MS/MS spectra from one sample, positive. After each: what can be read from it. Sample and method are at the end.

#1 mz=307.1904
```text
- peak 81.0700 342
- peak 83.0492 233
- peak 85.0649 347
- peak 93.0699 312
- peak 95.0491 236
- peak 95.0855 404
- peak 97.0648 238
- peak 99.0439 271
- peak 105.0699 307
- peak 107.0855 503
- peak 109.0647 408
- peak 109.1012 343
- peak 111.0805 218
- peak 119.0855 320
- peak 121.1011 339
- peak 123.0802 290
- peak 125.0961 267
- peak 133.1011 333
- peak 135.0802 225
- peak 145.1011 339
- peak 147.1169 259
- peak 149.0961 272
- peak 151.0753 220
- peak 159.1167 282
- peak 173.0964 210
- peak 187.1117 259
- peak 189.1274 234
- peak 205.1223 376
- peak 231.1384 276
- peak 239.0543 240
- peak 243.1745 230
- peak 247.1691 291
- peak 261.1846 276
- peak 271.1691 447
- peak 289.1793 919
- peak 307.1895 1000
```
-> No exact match. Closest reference: artemisinin, CC1CCC2C(C)C(=O)OC3OC4(C)CCC1C32OO4 ([M+H-H2O]+ 265.1434), shifted by +42.0470 (+C3H6). Ion formula C18H27O4+. The link is tentative. Observed at 8.6 min.
Peak assignments: 81.0700 = C6H9+; 93.0699 = C7H9+; 95.0491 = C6H7O+; 95.0855 = C7H11+; 97.0648 = C6H9O+; 105.0699 = C8H9+; 107.0855 = C8H11+; 109.0647 = C7H9O+; 109.1012 = C8H13+; 119.0855 = C9H11+; 123.0802 = C8H11O+; 133.1011 = C10H13+; 145.1011 = C11H13+; 147.1169 = C11H15+; 149.0961 = C10H13O+; 151.0753 = C9H11O2+; 159.1167 = C12H15+; 173.0964 = C12H13O+; 187.1117 = C13H15O+; 189.1274 = C13H17O+; 205.1223 = C13H17O2+; 231.1384 = C15H19O2+; 243.1745 = C17H23O+; 247.1691 = C16H23O2+; 261.1846 = C17H25O2+; 271.1691 = C18H23O2+; 289.1793 = C18H25O3+; 307.1895 = precursor

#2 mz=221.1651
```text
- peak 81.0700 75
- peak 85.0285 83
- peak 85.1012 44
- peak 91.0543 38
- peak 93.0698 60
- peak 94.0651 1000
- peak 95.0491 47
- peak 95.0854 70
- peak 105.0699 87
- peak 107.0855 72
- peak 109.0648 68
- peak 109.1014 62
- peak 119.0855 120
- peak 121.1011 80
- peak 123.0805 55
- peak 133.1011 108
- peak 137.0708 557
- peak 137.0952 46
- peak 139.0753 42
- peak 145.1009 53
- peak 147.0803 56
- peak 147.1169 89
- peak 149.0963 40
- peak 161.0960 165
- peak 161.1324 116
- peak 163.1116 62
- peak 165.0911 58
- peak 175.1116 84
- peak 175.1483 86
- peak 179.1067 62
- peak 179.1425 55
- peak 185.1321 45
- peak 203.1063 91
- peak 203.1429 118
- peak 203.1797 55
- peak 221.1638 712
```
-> C13H21N2O+; most likely C13H20N2O as [M+H]+. No structure assigned. Likely class: Benzene and substituted derivatives. Estimated probability 0.99. Observed at 9.1 min.
Peak assignments: 81.0700 = C6H9+; 85.1012 = C6H13+; 93.0698 = C7H9+; 94.0651 = C6H8N+; 95.0491 = C6H7O+; 95.0854 = C7H11+; 105.0699 = C8H9+; 107.0855 = C8H11+; 109.0648 = C7H9O+; 109.1014 = C8H13+; 119.0855 = C9H11+; 123.0805 = C8H11O+; 133.1011 = C10H13+; 137.0708 = C7H9N2O+; 137.0952 = C9H13O+; 145.1009 = C11H13+; 147.0803 = C10H11O+; 147.1169 = C11H15+; 149.0963 = C10H13O+; 161.0960 = C11H13O+; 161.1324 = C12H17+; 163.1116 = C11H15O+; 175.1116 = C12H15O+; 179.1425 = C12H19O+; 221.1638 = precursor

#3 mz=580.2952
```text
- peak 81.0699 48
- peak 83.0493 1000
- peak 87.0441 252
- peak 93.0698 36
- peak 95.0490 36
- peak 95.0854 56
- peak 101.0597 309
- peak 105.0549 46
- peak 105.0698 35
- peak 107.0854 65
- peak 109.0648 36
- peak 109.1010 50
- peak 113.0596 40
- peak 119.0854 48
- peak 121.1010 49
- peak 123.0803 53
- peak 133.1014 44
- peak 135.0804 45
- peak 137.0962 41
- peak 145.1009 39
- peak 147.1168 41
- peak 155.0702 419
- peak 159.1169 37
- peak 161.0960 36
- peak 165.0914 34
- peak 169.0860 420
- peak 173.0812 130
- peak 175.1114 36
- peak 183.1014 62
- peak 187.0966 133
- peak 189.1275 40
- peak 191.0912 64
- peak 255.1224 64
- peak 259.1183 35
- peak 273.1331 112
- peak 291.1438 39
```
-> C26H46NO13+; most likely C26H42O13 as [M+NH4]+. No structure assigned. Estimated probability 0.96. Observed at 9.2 min.
Peak assignments: 81.0699 = C6H9+; 83.0493 = C5H7O+; 87.0441 = C4H7O2+; 95.0854 = C7H11+; 101.0597 = C5H9O2+; 105.0549 = C4H9O3+; 107.0854 = C8H11+; 109.1010 = C8H13+; 113.0596 = C6H9O2+; 119.0854 = C9H11+; 123.0803 = C8H11O+; 133.1014 = C10H13+; 137.0962 = C9H13O+; 147.1168 = C11H15+; 155.0702 = C8H11O3+; 169.0860 = C9H13O3+; 173.0812 = C8H13O4+; 183.1014 = C10H15O3+; 187.0966 = C9H15O4+; 189.1275 = C13H17O+; 191.0912 = C8H15O5+; 255.1224 = C13H19O5+; 273.1331 = C13H21O6+

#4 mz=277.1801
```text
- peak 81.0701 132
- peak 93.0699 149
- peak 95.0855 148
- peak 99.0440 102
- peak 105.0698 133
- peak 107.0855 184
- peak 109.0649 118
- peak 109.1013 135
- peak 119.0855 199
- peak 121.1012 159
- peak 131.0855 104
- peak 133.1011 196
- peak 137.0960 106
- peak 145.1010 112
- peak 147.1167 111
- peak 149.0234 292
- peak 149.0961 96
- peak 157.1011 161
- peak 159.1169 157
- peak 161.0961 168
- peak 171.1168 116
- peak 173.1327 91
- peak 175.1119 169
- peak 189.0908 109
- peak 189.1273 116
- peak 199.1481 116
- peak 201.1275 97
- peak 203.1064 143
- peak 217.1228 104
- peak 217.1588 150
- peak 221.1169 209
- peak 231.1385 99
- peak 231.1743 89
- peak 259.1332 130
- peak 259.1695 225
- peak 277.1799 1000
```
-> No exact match. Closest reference: Walleminone, C=C1CC(O)C(O)C(C)C(=O)CC2C1CC2(C)C ([M+H-H2O]+ 235.1693), shifted by +42.0106 (+C2H2O). That gives C17H25O3+. The formula is firmer than the structure. Observed at 9.2 min.
Peak assignments: 81.0701 = C6H9+; 93.0699 = C7H9+; 95.0855 = C7H11+; 105.0698 = C8H9+; 107.0855 = C8H11+; 109.0649 = C7H9O+; 109.1013 = C8H13+; 119.0855 = C9H11+; 131.0855 = C10H11+; 133.1011 = C10H13+; 137.0960 = C9H13O+; 145.1010 = C11H13+; 147.1167 = C11H15+; 149.0961 = C10H13O+; 157.1011 = C12H13+; 159.1169 = C12H15+; 161.0961 = C11H13O+; 171.1168 = C13H15+; 173.1327 = C13H17+; 175.1119 = C12H15O+; 189.0908 = C12H13O2+; 189.1273 = C13H17O+; 199.1481 = C15H19+; 201.1275 = C14H17O+; 203.1064 = C13H15O2+; 217.1228 = C14H17O2+; 217.1588 = C15H21O+; 221.1169 = C13H17O3+; 231.1743 = C16H23O+; 259.1695 = C17H23O2+; 277.1799 = precursor

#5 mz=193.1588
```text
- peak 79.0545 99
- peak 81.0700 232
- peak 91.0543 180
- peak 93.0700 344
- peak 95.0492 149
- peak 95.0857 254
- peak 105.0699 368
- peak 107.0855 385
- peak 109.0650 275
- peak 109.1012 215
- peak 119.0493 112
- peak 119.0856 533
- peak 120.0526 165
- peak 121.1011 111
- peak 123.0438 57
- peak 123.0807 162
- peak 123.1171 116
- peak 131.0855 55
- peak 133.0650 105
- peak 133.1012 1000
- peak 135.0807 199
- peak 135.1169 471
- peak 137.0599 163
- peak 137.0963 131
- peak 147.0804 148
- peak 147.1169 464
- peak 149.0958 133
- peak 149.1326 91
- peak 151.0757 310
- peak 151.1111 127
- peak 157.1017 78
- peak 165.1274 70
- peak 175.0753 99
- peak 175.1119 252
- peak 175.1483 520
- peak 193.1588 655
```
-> The ion is C13H21O+. Possibly formed in the source. Estimated probability 1.00. Observed at 9.4 min.
Peak assignments: 79.0545 = C6H7+; 81.0700 = C6H9+; 91.0543 = C7H7+; 93.0700 = C7H9+; 95.0492 = C6H7O+; 95.0857 = C7H11+; 105.0699 = C8H9+; 107.0855 = C8H11+; 109.0650 = C7H9O+; 109.1012 = C8H13+; 119.0856 = C9H11+; 123.0807 = C8H11O+; 123.1171 = C9H15+; 131.0855 = C10H11+; 133.1012 = C10H13+; 135.1169 = C10H15+; 137.0963 = C9H13O+; 147.1169 = C11H15+; 149.0958 = C10H13O+; 149.1326 = C11H17+; 151.1111 = C10H15O+; 165.1274 = C11H17O+; 175.1483 = C13H19+; 193.1588 = precursor

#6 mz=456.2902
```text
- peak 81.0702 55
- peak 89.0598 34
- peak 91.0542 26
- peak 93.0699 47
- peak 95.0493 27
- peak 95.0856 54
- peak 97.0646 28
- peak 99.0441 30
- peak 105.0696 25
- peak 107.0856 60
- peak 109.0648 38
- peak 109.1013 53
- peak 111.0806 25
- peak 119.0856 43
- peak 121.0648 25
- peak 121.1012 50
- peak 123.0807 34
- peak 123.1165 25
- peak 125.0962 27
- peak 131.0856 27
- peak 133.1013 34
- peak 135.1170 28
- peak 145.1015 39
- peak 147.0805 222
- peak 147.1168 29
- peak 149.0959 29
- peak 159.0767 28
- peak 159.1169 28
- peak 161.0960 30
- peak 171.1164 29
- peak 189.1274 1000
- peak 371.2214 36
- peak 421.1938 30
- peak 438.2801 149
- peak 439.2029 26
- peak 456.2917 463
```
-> The ion is C31H38NO2+. Estimated probability 0.99. Observed at 9.5 min.
Peak assignments: 81.0702 = C6H9+; 93.0699 = C7H9+; 95.0856 = C7H11+; 107.0856 = C8H11+; 109.1013 = C8H13+; 119.0856 = C9H11+; 147.0805 = C10H11O+; 189.1274 = C13H17O+; 438.2801 = C31H36NO+; 456.2917 = precursor

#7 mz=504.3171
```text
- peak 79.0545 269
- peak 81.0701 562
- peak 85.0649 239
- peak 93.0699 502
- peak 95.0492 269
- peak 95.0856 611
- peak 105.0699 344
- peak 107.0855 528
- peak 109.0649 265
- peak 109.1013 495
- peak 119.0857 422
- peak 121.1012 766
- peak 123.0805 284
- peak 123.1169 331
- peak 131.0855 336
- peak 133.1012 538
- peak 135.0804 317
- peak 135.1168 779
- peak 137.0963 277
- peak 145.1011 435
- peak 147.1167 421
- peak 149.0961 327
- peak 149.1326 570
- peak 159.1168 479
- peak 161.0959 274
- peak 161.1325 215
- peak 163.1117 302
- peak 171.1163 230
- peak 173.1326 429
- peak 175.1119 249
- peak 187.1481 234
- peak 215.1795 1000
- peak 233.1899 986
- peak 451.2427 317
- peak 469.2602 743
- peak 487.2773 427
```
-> C25H46NO9+; most likely C25H42O9 as [M+NH4]+. No structure assigned. Estimated probability 0.91. Observed at 9.7 min.
Peak assignments: 79.0545 = C6H7+; 81.0701 = C6H9+; 85.0649 = C5H9O+; 93.0699 = C7H9+; 95.0492 = C6H7O+; 95.0856 = C7H11+; 105.0699 = C8H9+; 107.0855 = C8H11+; 109.0649 = C7H9O+; 109.1013 = C8H13+; 119.0857 = C9H11+; 123.0805 = C8H11O+; 123.1169 = C9H15+; 131.0855 = C10H11+; 133.1012 = C10H13+; 135.1168 = C10H15+; 137.0963 = C9H13O+; 145.1011 = C11H13+; 147.1167 = C11H15+; 149.0961 = C10H13O+; 149.1326 = C11H17+; 159.1168 = C12H15+; 161.0959 = C11H13O+; 161.1325 = C12H17+; 163.1117 = C11H15O+; 171.1163 = C13H15+; 173.1326 = C13H17+; 175.1119 = C12H15O+; 187.1481 = C14H19+; 215.1795 = C16H23+; 233.1899 = C16H25O+

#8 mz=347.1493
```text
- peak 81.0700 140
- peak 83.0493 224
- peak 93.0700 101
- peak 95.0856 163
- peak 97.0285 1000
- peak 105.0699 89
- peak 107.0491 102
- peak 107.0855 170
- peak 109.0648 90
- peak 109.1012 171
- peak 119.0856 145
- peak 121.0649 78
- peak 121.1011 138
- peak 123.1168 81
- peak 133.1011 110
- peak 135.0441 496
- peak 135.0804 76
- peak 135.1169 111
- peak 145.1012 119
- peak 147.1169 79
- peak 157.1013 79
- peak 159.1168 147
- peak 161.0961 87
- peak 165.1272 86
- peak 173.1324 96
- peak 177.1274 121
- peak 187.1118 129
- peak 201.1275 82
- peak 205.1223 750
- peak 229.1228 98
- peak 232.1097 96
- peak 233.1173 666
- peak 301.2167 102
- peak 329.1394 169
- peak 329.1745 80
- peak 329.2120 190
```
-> The ion is C19H23O6+. Estimated probability 1.00. Observed at 9.9 min.
Peak assignments: 81.0700 = C6H9+; 83.0493 = C5H7O+; 93.0700 = C7H9+; 95.0856 = C7H11+; 97.0285 = C5H5O2+; 105.0699 = C8H9+; 107.0491 = C7H7O+; 107.0855 = C8H11+; 109.0648 = C7H9O+; 109.1012 = C8H13+; 119.0856 = C9H11+; 121.0649 = C8H9O+; 123.1168 = C9H15+; 133.1011 = C10H13+; 135.0441 = C8H7O2+; 135.1169 = C10H15+; 145.1012 = C11H13+; 147.1169 = C11H15+; 157.1013 = C12H13+; 159.1168 = C12H15+; 161.0961 = C11H13O+; 165.1272 = C11H17O+; 173.1324 = C13H17+; 177.1274 = C12H17O+; 187.1118 = C13H15O+; 201.1275 = C14H17O+; 205.1223 = C13H17O2+; 229.1228 = C15H17O2+; 233.1173 = C14H17O3+

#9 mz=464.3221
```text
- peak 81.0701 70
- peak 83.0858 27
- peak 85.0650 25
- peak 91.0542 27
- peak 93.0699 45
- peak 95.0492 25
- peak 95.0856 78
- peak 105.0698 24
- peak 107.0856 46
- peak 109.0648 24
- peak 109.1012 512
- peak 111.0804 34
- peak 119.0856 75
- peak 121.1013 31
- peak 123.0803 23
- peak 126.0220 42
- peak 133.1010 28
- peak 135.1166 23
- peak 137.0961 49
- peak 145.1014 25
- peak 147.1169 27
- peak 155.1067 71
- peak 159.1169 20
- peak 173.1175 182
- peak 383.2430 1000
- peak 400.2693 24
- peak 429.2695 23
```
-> C23H46NO8+; most likely C23H42O8 as [M+NH4]+. No structure assigned. Estimated probability 0.96. Observed at 9.9 min.
Peak assignments: 81.0701 = C6H9+; 93.0699 = C7H9+; 95.0856 = C7H11+; 107.0856 = C8H11+; 109.1012 = C8H13+; 119.0856 = C9H11+; 137.0961 = C9H13O+; 155.1067 = C9H15O2+; 173.1175 = C9H17O3+; 383.2430 = C21H35O6+

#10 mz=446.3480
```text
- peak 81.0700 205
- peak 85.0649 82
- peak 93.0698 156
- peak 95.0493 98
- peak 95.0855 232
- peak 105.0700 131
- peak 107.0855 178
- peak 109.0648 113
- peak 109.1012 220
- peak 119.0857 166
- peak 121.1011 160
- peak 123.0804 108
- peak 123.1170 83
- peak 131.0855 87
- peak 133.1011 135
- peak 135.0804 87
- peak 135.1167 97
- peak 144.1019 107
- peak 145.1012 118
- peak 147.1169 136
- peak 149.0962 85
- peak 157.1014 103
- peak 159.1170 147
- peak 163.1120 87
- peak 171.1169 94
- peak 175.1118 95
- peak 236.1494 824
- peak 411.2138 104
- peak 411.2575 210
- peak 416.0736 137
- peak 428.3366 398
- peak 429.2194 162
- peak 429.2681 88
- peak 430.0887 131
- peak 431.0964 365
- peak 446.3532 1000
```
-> lyso-DGTS or lyso-DGTA betaine lipid; LDGTS 14:0; C24H47NO6; [M+H]+. Observed at 10.1 min.
Peak assignments: 81.0700 = C6H9+; 85.0649 = C5H9O+; 93.0698 = C7H9+; 95.0493 = C6H7O+; 95.0855 = C7H11+; 105.0700 = C8H9+; 107.0855 = C8H11+; 109.0648 = C7H9O+; 109.1012 = C8H13+; 119.0857 = C9H11+; 123.0804 = C8H11O+; 123.1170 = C9H15+; 131.0855 = C10H11+; 133.1011 = C10H13+; 135.1167 = C10H15+; 144.1019 = C7H14NO2+; 145.1012 = C11H13+; 147.1169 = C11H15+; 149.0962 = C10H13O+; 157.1014 = C12H13+; 159.1170 = C12H15+; 163.1120 = C11H15O+; 171.1169 = C13H15+; 175.1118 = C12H15O+; 236.1494 = C10H22NO5+; 428.3366 = C24H46NO5+

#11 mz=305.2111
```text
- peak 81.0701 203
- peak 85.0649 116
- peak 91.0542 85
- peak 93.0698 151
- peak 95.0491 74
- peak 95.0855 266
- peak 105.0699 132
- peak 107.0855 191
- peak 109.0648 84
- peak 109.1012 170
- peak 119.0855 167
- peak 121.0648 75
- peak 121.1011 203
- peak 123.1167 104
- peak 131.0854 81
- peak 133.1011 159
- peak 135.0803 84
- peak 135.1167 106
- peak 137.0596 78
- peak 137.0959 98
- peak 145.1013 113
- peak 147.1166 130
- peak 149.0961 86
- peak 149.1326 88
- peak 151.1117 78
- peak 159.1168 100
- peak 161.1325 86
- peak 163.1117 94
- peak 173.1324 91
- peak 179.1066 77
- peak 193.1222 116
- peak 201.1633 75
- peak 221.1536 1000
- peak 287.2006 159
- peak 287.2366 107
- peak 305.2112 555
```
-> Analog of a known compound (CC1=C(CCC(C)CC(=O)O)C2(C)CCCC(C)(C)C2C(=O)C1); mass difference -16.0313, -CH4. So [M+H]+ of C19H28O3. Treat the relationship as a lead only. Observed at 10.3 min.
Peak assignments: 81.0701 = C6H9+; 91.0542 = C7H7+; 93.0698 = C7H9+; 95.0855 = C7H11+; 105.0699 = C8H9+; 107.0855 = C8H11+; 109.0648 = C7H9O+; 109.1012 = C8H13+; 119.0855 = C9H11+; 121.0648 = C8H9O+; 123.1167 = C9H15+; 131.0854 = C10H11+; 133.1011 = C10H13+; 135.1167 = C10H15+; 137.0959 = C9H13O+; 145.1013 = C11H13+; 147.1166 = C11H15+; 149.0961 = C10H13O+; 149.1326 = C11H17+; 151.1117 = C10H15O+; 159.1168 = C12H15+; 161.1325 = C12H17+; 163.1117 = C11H15O+; 173.1324 = C13H17+; 179.1066 = C11H15O2+; 193.1222 = C12H17O2+; 221.1536 = C14H21O2+; 287.2006 = C19H27O2+; 305.2112 = precursor

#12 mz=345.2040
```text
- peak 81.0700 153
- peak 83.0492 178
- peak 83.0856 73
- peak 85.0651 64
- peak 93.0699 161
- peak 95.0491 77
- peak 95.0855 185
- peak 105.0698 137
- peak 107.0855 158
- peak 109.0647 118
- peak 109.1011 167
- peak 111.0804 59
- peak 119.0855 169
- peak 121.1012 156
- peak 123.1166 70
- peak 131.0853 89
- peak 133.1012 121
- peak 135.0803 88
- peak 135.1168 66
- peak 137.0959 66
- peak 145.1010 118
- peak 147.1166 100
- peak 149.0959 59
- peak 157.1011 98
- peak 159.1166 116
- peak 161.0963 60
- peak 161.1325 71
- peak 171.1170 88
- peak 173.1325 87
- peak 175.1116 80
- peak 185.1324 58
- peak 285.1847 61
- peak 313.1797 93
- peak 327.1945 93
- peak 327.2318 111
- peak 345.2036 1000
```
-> The ion is C19H30NaO4+. This ion alone may not settle the call. Estimated probability 0.94. Observed at 10.3 min.
Peak assignments: 81.0700 = C6H9+; 83.0492 = C5H7O+; 83.0856 = C6H11+; 85.0651 = C5H9O+; 93.0699 = C7H9+; 95.0491 = C6H7O+; 95.0855 = C7H11+; 105.0698 = C8H9+; 107.0855 = C8H11+; 109.0647 = C7H9O+; 109.1011 = C8H13+; 111.0804 = C7H11O+; 119.0855 = C9H11+; 123.1166 = C9H15+; 131.0853 = C10H11+; 133.1012 = C10H13+; 135.1168 = C10H15+; 137.0959 = C9H13O+; 145.1010 = C11H13+; 147.1166 = C11H15+; 149.0959 = C10H13O+; 157.1011 = C12H13+; 159.1166 = C12H15+; 161.0963 = C11H13O+; 161.1325 = C12H17+; 171.1170 = C13H15+; 173.1325 = C13H17+; 175.1116 = C12H15O+; 185.1324 = C14H17+; 285.1847 = C19H25O2+; 345.2036 = precursor

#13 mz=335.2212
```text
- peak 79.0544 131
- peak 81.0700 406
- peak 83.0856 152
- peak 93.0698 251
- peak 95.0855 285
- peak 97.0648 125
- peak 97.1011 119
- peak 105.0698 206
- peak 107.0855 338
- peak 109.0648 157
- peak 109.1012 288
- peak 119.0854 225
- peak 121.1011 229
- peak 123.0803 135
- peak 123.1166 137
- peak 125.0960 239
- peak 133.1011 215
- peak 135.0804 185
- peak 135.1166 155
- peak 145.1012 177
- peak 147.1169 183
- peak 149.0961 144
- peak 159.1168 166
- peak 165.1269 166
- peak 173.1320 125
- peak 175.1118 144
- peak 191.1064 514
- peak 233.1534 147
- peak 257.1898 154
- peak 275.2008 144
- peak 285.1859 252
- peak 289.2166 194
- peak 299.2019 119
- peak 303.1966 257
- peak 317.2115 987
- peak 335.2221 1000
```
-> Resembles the [M+H-2H2O]+ spectrum of FA 18:2;O3 (m/z 293.2111); the precursor differs by +C2H2O. That gives C20H31O4+. Probably an acetyl group added; the site is not known. The scaffold is a hypothesis. Observed at 10.5 min.
Peak assignments: 79.0544 = C6H7+; 81.0700 = C6H9+; 83.0856 = C6H11+; 93.0698 = C7H9+; 95.0855 = C7H11+; 97.0648 = C6H9O+; 97.1011 = C7H13+; 105.0698 = C8H9+; 107.0855 = C8H11+; 109.0648 = C7H9O+; 109.1012 = C8H13+; 119.0854 = C9H11+; 123.0803 = C8H11O+; 123.1166 = C9H15+; 125.0960 = C8H13O+; 133.1011 = C10H13+; 135.1166 = C10H15+; 145.1012 = C11H13+; 147.1169 = C11H15+; 149.0961 = C10H13O+; 159.1168 = C12H15+; 165.1269 = C11H17O+; 173.1320 = C13H17+; 175.1118 = C12H15O+; 191.1064 = C12H15O2+; 257.1898 = C18H25O+; 275.2008 = C18H27O2+; 289.2166 = C19H29O2+; 317.2115 = C20H29O3+; 335.2221 = precursor

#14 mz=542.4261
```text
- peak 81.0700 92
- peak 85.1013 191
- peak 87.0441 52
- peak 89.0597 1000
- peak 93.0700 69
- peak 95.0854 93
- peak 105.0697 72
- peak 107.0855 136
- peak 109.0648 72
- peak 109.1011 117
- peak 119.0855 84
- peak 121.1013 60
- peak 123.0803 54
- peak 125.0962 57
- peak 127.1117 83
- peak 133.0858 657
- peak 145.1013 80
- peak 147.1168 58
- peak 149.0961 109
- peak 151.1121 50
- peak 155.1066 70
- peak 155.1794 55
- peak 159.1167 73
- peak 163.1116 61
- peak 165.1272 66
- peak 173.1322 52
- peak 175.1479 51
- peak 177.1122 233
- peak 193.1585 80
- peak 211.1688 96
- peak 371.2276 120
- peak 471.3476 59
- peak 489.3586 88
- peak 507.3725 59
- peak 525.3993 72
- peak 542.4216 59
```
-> C27H60NO9+; most likely C27H56O9 as [M+NH4]+. No structure assigned. Likely class: Organooxygen compounds. Estimated probability 0.94. Observed at 10.6 min.
Peak assignments: 81.0700 = C6H9+; 85.1013 = C6H13+; 87.0441 = C4H7O2+; 89.0597 = C4H9O2+; 93.0700 = C7H9+; 95.0854 = C7H11+; 105.0697 = C8H9+; 107.0855 = C8H11+; 109.0648 = C7H9O+; 109.1011 = C8H13+; 119.0855 = C9H11+; 123.0803 = C8H11O+; 125.0962 = C8H13O+; 127.1117 = C8H15O+; 133.0858 = C6H13O3+; 145.1013 = C11H13+; 147.1168 = C11H15+; 149.0961 = C10H13O+; 151.1121 = C10H15O+; 155.1066 = C9H15O2+; 155.1794 = C11H23+; 159.1167 = C12H15+; 163.1116 = C11H15O+; 165.1272 = C11H17O+; 173.1322 = C13H17+; 175.1479 = C13H19+; 177.1122 = C8H17O4+; 193.1585 = C13H21O+; 211.1688 = C13H23O2+; 371.2276 = C16H35O9+; 525.3993 = C27H57O9+; 542.4216 = precursor
Candidates for C27H56O9 [M+NH4]+, with the chance of each: CCCCCCCCCCCOCCOCCOCCOCCOCCOCCOCCOCCO 0.52; not listed 0.48

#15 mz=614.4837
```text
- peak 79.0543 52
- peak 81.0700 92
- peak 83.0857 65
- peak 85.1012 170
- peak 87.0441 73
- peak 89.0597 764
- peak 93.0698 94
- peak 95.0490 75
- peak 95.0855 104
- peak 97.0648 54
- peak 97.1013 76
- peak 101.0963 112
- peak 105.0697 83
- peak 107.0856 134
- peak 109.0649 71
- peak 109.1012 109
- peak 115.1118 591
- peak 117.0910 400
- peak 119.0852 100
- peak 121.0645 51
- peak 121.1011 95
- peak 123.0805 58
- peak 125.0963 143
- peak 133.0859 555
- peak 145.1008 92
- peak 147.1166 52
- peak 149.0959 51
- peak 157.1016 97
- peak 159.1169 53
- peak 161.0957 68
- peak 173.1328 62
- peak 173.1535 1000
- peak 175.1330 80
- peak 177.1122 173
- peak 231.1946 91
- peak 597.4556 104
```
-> C31H68NO10+; most likely C31H64O10 as [M+NH4]+. No structure assigned. Estimated probability 0.92. Observed at 10.8 min.
Peak assignments: 79.0543 = C6H7+; 81.0700 = C6H9+; 83.0857 = C6H11+; 85.1012 = C6H13+; 87.0441 = C4H7O2+; 89.0597 = C4H9O2+; 93.0698 = C7H9+; 95.0490 = C6H7O+; 95.0855 = C7H11+; 97.0648 = C6H9O+; 97.1013 = C7H13+; 101.0963 = C6H13O+; 105.0697 = C8H9+; 107.0856 = C8H11+; 109.0649 = C7H9O+; 109.1012 = C8H13+; 115.1118 = C7H15O+; 117.0910 = C6H13O2+; 119.0852 = C9H11+; 121.0645 = C8H9O+; 123.0805 = C8H11O+; 125.0963 = C8H13O+; 133.0859 = C6H13O3+; 145.1008 = C11H13+; 147.1166 = C11H15+; 149.0959 = C10H13O+; 157.1016 = C12H13+; 159.1169 = C12H15+; 161.0957 = C11H13O+; 173.1328 = C13H17+; 173.1535 = C10H21O2+; 175.1330 = C9H19O3+; 177.1122 = C8H17O4+; 231.1946 = C13H27O3+; 597.4556 = C31H65O10+
Candidates for C31H64O10 [M+NH4]+, with the chance of each: CCCCOCC(C)OCC(C)OCC(C)OCC(C)OCC(C)OCC(C)OCC(C)OCC(C)OCC(C)O 0.43; CCCCOC(C)COC(C)COC(C)COC(C)COC(C)COC(C)COC(C)COC(C)COC(C)CO 0.14; not listed 0.43

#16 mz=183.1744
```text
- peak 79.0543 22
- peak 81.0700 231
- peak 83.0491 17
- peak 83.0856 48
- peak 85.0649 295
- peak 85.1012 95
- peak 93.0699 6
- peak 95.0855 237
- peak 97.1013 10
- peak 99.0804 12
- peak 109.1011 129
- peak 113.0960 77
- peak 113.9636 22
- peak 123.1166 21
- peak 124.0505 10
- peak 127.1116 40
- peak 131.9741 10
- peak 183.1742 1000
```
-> C12H23O+; most likely C12H22O as [M+H]+. No structure assigned. Estimated probability 0.87. Observed at 10.8 min.
Peak assignments: 79.0543 = C6H7+; 81.0700 = C6H9+; 83.0491 = C5H7O+; 83.0856 = C6H11+; 85.0649 = C5H9O+; 85.1012 = C6H13+; 95.0855 = C7H11+; 99.0804 = C6H11O+; 109.1011 = C8H13+; 113.0960 = C7H13O+; 123.1166 = C9H15+; 127.1116 = C8H15O+; 183.1742 = precursor
Candidates for C12H22O [M+H]+, with the chance of each: 2-methylundec-2-en-4-one, CCCCCCCC(=O)C=C(C)C 0.18; 3-methylundec-2-en-4-one, CC=C(C)C(=O)CCCCCCC 0.04; not listed 0.78

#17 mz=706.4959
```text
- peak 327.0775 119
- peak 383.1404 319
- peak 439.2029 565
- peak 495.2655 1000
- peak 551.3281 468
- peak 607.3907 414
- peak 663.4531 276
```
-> Not annotated. Observed at 11.0 min.

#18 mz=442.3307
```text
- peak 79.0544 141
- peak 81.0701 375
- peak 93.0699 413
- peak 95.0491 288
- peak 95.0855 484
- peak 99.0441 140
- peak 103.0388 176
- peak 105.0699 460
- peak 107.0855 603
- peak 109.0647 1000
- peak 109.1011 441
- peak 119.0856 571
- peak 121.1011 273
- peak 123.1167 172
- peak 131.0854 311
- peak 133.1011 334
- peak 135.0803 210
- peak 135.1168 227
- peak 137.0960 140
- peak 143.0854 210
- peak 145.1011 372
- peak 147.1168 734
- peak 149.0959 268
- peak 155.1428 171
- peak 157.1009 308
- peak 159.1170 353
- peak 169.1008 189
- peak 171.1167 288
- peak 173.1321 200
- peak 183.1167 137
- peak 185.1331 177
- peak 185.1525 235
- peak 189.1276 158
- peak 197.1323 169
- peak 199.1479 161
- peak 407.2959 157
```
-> The ion is C28H44NO3+. Estimated probability 0.96. Observed at 11.2 min.
Peak assignments: 79.0544 = C6H7+; 81.0701 = C6H9+; 93.0699 = C7H9+; 95.0491 = C6H7O+; 95.0855 = C7H11+; 99.0441 = C5H7O2+; 103.0388 = C4H7O3+; 105.0699 = C8H9+; 107.0855 = C8H11+; 109.0647 = C7H9O+; 109.1011 = C8H13+; 119.0856 = C9H11+; 123.1167 = C9H15+; 131.0854 = C10H11+; 133.1011 = C10H13+; 135.1168 = C10H15+; 137.0960 = C9H13O+; 143.0854 = C11H11+; 145.1011 = C11H13+; 147.1168 = C11H15+; 149.0959 = C10H13O+; 155.1428 = C10H19O+; 157.1009 = C12H13+; 159.1170 = C12H15+; 169.1008 = C13H13+; 171.1167 = C13H15+; 173.1321 = C13H17+; 183.1167 = C14H15+; 185.1331 = C14H17+; 189.1276 = C13H17O+; 197.1323 = C15H17+; 199.1479 = C15H19+

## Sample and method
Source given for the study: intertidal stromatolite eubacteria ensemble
MS platform: Q Exactive
Sample metadata: setting: stromatolite barrage pool; site: S5; method: C18 reverse phase, positive ESI, Q Exactive; material: pool water (dissolved organic matter)
Dataset: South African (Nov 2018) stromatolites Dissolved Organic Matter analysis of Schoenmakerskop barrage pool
